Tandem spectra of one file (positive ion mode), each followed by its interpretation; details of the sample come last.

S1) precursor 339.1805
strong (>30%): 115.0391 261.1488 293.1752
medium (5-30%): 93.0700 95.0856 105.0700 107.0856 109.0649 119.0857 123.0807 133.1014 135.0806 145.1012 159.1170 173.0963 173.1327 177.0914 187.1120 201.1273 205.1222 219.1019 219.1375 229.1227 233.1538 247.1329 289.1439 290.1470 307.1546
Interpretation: The ion is C18H27O6+. Estimated probability 0.95. Elutes at 9.4 min.
Assigned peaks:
  93.0700: C7H9+
  95.0856: C7H11+
  105.0700: C8H9+
  107.0856: C8H11+
  109.0649: C7H9O+
  115.0391: C5H7O3+
  119.0857: C9H11+
  123.0807: C8H11O+
  133.1014: C10H13+
  135.0806: C9H11O+
  145.1012: C11H13+
  159.1170: C12H15+
  173.0963: C12H13O+
  173.1327: C13H17+
  177.0914: C11H13O2+
  187.1120: C13H15O+
  201.1273: C14H17O+
  205.1222: C13H17O2+
  219.1019: C13H15O3+
  219.1375: C14H19O2+
  229.1227: C15H17O2+
  233.1538: C15H21O2+
  247.1329: C15H19O3+ (C3H8O3 lost)
  261.1488: C16H21O3+ (C2H6O3 lost)
  289.1439: C17H21O4+ (CH6O2 lost)
  293.1752: C17H25O4+ (CH2O2 lost)
  307.1546: C17H23O5+ (CH4O lost)

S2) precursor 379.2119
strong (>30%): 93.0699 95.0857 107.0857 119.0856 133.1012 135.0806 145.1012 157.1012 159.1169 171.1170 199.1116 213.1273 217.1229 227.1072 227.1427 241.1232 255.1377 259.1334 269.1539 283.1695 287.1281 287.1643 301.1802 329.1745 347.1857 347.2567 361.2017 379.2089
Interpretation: The ion is C21H31O6+. Estimated probability 1.00. Elutes at 9.4 min.
Assigned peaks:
  93.0699: C7H9+
  95.0857: C7H11+
  107.0857: C8H11+
  119.0856: C9H11+
  133.1012: C10H13+
  135.0806: C9H11O+
  145.1012: C11H13+
  157.1012: C12H13+
  159.1169: C12H15+
  171.1170: C13H15+
  199.1116: C14H15O+
  213.1273: C15H17O+
  217.1229: C14H17O2+
  227.1427: C16H19O+
  259.1334: C16H19O3+
  269.1539: C18H21O2+
  283.1695: C19H23O2+ (C2H8O4 lost)
  287.1643: C18H23O3+ (C3H8O3 lost)
  301.1802: C19H25O3+ (C2H6O3 lost)
  329.1745: C20H25O4+ (CH6O2 lost)
  347.1857: C20H27O5+ (CH4O lost)
  361.2017: C21H29O5+ (H2O lost)
  379.2089: C21H31O6+ (precursor)

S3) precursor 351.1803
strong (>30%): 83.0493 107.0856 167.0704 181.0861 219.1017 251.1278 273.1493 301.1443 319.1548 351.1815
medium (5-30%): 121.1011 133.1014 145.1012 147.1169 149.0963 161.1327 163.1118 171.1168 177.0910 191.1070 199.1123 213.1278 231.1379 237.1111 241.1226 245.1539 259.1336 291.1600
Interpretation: The ion is C19H27O6+. Estimated probability 0.97. Elutes at 9.5 min.
Assigned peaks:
  83.0493: C5H7O+
  107.0856: C8H11+
  121.1011: C9H13+
  133.1014: C10H13+
  145.1012: C11H13+
  147.1169: C11H15+
  149.0963: C10H13O+
  161.1327: C12H17+
  163.1118: C11H15O+
  167.0704: C9H11O3+
  171.1168: C13H15+
  177.0910: C11H13O2+
  181.0861: C10H13O3+
  191.1070: C12H15O2+
  199.1123: C14H15O+
  213.1278: C15H17O+
  219.1017: C13H15O3+
  231.1379: C15H19O2+
  241.1226: C16H17O2+
  245.1539: C16H21O2+
  251.1278: C14H19O4+
  259.1336: C16H19O3+ (C3H8O3 lost)
  273.1493: C17H21O3+ (C2H6O3 lost)
  291.1600: C17H23O4+ (C2H4O2 lost)
  301.1443: C18H21O4+ (CH6O2 lost)
  319.1548: C18H23O5+ (CH4O lost)
  351.1815: C19H27O6+ (precursor)

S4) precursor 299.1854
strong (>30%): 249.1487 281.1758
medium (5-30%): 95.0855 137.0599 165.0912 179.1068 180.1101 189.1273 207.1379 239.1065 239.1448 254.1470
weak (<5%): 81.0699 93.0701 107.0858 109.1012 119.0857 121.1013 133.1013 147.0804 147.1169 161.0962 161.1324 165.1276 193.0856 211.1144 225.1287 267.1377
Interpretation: C16H27O5+; most likely C16H26O5 as [M+H]+. No structure assigned. Estimated probability 0.86. Elutes at 9.5 min.
Assigned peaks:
  81.0699: C6H9+
  95.0855: C7H11+
  107.0858: C8H11+
  119.0857: C9H11+
  133.1013: C10H13+
  137.0599: C8H9O2+
  147.1169: C11H15+
  161.0962: C11H13O+
  165.0912: C10H13O2+
  165.1276: C11H17O+
  179.1068: C11H15O2+
  189.1273: C13H17O+
  207.1379: C13H19O2+ (C3H8O3 lost)
  249.1487: C15H21O3+ (CH6O2 lost)
  281.1758: C16H25O4+ (H2O lost)

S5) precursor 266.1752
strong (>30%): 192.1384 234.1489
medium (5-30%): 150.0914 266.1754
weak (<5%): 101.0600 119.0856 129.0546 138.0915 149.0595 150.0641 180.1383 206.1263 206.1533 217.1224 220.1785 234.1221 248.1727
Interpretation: The ion is C15H24NO3+. Estimated probability 1.00. Elutes at 9.6 min.
Assigned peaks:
  150.0914: C9H12NO+
  192.1384: C12H18NO+ (C3H6O2 lost)
  234.1489: C14H20NO2+ (CH4O lost)
  266.1754: C15H24NO3+ (precursor)

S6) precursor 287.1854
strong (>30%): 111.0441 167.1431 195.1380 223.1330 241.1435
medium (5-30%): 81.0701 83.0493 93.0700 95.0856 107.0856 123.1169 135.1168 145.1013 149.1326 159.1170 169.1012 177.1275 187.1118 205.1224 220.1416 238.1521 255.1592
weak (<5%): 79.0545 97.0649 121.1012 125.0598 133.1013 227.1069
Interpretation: C15H27O5+; most likely C15H26O5 as [M+H]+. No structure assigned. Estimated probability 0.99. Elutes at 9.6 min.
Assigned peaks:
  81.0701: C6H9+
  83.0493: C5H7O+
  93.0700: C7H9+
  95.0856: C7H11+
  97.0649: C6H9O+
  107.0856: C8H11+
  111.0441: C6H7O2+
  123.1169: C9H15+
  135.1168: C10H15+
  145.1013: C11H13+
  149.1326: C11H17+
  159.1170: C12H15+
  167.1431: C11H19O+
  169.1012: C13H13+
  177.1275: C12H17O+
  187.1118: C13H15O+
  195.1380: C12H19O2+ (C3H8O3 lost)
  205.1224: C13H17O2+ (C2H10O3 lost)
  223.1330: C13H19O3+ (C2H8O2 lost)
  241.1435: C13H21O4+ (C2H6O lost)
  255.1592: C14H23O4+ (CH4O lost)

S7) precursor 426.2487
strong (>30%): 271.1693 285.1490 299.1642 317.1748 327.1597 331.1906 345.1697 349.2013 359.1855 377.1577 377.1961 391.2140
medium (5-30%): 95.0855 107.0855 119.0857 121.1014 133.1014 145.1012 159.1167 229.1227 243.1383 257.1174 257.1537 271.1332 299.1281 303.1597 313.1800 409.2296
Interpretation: The ion is C22H36NO7+. Estimated probability 1.00. Elutes at 9.6 min.
Assigned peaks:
  95.0855: C7H11+
  107.0855: C8H11+
  119.0857: C9H11+
  121.1014: C9H13+
  133.1014: C10H13+
  145.1012: C11H13+
  159.1167: C12H15+
  229.1227: C15H17O2+
  299.1642: C19H23O3+
  313.1800: C20H25O3+
  317.1748: C19H25O4+
  327.1597: C20H23O4+ (C2H13NO3 lost)
  331.1906: C20H27O4+ (C2H9NO3 lost)
  345.1697: C20H25O5+ (C2H11NO2 lost)
  349.2013: C20H29O5+ (C2H7NO2 lost)
  359.1855: C21H27O5+ (CH9NO2 lost)
  377.1961: C21H29O6+ (CH7NO lost)

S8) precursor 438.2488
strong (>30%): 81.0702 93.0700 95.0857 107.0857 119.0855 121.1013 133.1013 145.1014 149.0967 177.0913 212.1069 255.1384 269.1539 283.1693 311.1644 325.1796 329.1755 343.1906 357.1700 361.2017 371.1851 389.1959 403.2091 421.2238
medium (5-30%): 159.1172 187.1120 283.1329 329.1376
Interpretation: The ion is C23H36NO7+. Estimated probability 0.99. Elutes at 9.6 min.
Assigned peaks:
  81.0702: C6H9+
  93.0700: C7H9+
  95.0857: C7H11+
  107.0857: C8H11+
  119.0855: C9H11+
  121.1013: C9H13+
  133.1013: C10H13+
  145.1014: C11H13+
  149.0967: C10H13O+
  159.1172: C12H15+
  177.0913: C11H13O2+
  187.1120: C13H15O+
  212.1069: C14H14NO+
  311.1644: C20H23O3+
  325.1796: C21H25O3+
  329.1755: C20H25O4+
  343.1906: C21H27O4+ (C2H9NO3 lost)
  357.1700: C21H25O5+ (C2H11NO2 lost)
  361.2017: C21H29O5+ (C2H7NO2 lost)
  371.1851: C22H27O5+ (CH9NO2 lost)
  389.1959: C22H29O6+ (CH7NO lost)
  421.2238: C23H33O7+ (NH3 lost)

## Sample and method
Source given for the study: Ocean Environmental Samples
Acquired on: Q Exactive
Sample: method: Q Exactive LC-MS
Data set: 220420 PlumesBlooms EnvMetabOrbi
Accession: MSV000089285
